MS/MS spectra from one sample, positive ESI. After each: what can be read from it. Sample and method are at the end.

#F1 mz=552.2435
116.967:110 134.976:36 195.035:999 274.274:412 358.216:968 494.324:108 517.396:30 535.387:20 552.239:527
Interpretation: Not annotated. Retention 74 s.

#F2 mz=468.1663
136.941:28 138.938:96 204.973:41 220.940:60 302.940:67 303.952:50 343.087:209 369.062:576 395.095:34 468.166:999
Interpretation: C21H27N5NaO4S+; most likely C21H27N5O4S as [M+Na]+. No structure assigned. Class: Benzene and substituted derivatives. Another ion of the same compound would help confirm this. Retention 25 s.
Peak assignments: 468.166 C21H27N5NaO4S+ precursor | 369.062 C15H14N4NaO4S+

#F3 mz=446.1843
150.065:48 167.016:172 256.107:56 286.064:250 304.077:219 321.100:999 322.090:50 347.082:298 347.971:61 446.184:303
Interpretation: C21H28N5O4S+; most likely C21H27N5O4S as [M+H]+. No structure assigned. Class: Benzene and substituted derivatives. Retention 25 s.
Peak assignments: 446.184 C21H28N5O4S+ precursor | 347.082 C15H15N4O4S+ | 322.090 C19H16NO2S+ | 321.100 C14H17N4O3S+ | 286.064 C14H12N3O2S+ | 167.016 C8H7O2S+ | 150.065 C7H8N3O+

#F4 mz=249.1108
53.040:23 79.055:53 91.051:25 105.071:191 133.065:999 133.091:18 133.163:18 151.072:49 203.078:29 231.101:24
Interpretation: Ion formula C14H17O4+; adduct and structure open. Retention 80 s.
Peak assignments: 133.065 C9H9O+ | 105.071 C8H9+ | 79.055 C6H7+

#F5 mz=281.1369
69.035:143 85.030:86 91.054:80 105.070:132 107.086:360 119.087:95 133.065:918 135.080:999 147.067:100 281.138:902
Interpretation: Ion formula C15H21O5+; adduct and structure open. Retention 47 s.
Peak assignments: 281.138 C15H21O5+ precursor | 135.080 C9H11O+ | 133.065 C9H9O+ | 107.086 C8H11+ | 105.070 C8H9+ | 91.054 C7H7+

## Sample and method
Sample origin: Homo sapiens
Study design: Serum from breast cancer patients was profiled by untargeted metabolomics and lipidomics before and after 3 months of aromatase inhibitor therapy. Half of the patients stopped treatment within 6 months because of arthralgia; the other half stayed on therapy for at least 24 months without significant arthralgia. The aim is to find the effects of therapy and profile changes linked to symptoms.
Time: baseline
Method: positive mode
Treatment: before aromatase inhibitor therapy
Clinical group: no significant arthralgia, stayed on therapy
Material: serum
Project: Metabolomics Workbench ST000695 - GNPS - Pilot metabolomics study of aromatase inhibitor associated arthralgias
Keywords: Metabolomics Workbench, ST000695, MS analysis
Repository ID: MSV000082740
